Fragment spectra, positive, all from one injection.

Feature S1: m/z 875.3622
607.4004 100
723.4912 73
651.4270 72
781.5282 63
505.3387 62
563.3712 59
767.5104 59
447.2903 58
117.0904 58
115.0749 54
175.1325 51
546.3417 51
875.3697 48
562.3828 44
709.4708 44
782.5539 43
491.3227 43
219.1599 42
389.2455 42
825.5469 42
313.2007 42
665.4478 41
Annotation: Unknown. Retention 720 s.

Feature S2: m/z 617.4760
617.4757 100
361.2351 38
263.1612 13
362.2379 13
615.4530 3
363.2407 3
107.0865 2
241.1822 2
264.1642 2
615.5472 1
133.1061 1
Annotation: No confident match or formula. Retention 718 s.

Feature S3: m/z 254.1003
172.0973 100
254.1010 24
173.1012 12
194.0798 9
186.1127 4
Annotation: Likely formula C10H17NO5 ([M+Na]+, ion C10H17NNaO5+). Class: Carboxylic acids and derivatives. Estimated probability 0.91. Retention 696 s.
Peak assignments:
254.1010 precursor
194.0798 C8H13NNaO3+ loss of C2H4O2
172.0973 C8H14NO3+ loss of C2H3NaO2
Ranked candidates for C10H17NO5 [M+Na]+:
42% 2-[acetyl(2-acetyloxyethyl)amino]ethyl acetate, CC(=O)OCCN(CCOC(C)=O)C(C)=O
4% (2-acetamido-3-acetyloxybutyl) acetate, CC(=O)NC(COC(C)=O)C(C)OC(C)=O
3% CC(=O)OCC(COC(C)=O)N(C)C(C)=O (in silico)
51% something else

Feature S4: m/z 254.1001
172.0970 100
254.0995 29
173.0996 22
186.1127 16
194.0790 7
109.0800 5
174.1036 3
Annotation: Likely formula C10H17NO5 ([M+Na]+, ion C10H17NNaO5+). Class: Carboxylic acids and derivatives. Estimated probability 0.91. Retention 726 s.
Peak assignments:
254.0995 precursor
194.0790 C8H13NNaO3+ loss of C2H4O2
186.1127 C9H16NO3+ loss of CHNaO2
172.0970 C8H14NO3+ loss of C2H3NaO2
Ranked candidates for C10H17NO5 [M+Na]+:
42% 2-[acetyl(2-acetyloxyethyl)amino]ethyl acetate, CC(=O)OCCN(CCOC(C)=O)C(C)=O
4% (2-acetamido-3-acetyloxybutyl) acetate, CC(=O)NC(COC(C)=O)C(C)OC(C)=O
3% CC(=O)OCC(COC(C)=O)N(C)C(C)=O (in silico)
51% something else

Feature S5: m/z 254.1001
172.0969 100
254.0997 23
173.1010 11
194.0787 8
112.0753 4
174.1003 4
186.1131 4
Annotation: Likely formula C10H17NO5 ([M+Na]+, ion C10H17NNaO5+). Class: Carboxylic acids and derivatives. Estimated probability 0.91. Retention 694 s.
Peak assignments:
254.0997 precursor
194.0787 C8H13NNaO3+ loss of C2H4O2
172.0969 C8H14NO3+ loss of C2H3NaO2
112.0753 C6H10NO+
Ranked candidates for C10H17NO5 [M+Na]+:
42% 2-[acetyl(2-acetyloxyethyl)amino]ethyl acetate, CC(=O)OCCN(CCOC(C)=O)C(C)=O
4% (2-acetamido-3-acetyloxybutyl) acetate, CC(=O)NC(COC(C)=O)C(C)OC(C)=O
3% CC(=O)OCC(COC(C)=O)N(C)C(C)=O (in silico)
51% something else

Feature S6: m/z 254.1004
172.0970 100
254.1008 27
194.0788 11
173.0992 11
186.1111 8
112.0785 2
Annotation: Likely formula C10H17NO5 ([M+Na]+, ion C10H17NNaO5+). Class: Carboxylic acids and derivatives. Estimated probability 0.91. Retention 727 s.
Peak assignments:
254.1008 precursor
194.0788 C8H13NNaO3+ loss of C2H4O2
172.0970 C8H14NO3+ loss of C2H3NaO2
Ranked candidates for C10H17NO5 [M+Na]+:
42% 2-[acetyl(2-acetyloxyethyl)amino]ethyl acetate, CC(=O)OCCN(CCOC(C)=O)C(C)=O
4% (2-acetamido-3-acetyloxybutyl) acetate, CC(=O)NC(COC(C)=O)C(C)OC(C)=O
3% CC(=O)OCC(COC(C)=O)N(C)C(C)=O (in silico)
51% something else

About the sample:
Source: Cyanobacteria
Acquired on: maXis
Study: Cyanobacteria Plate 32 33 34
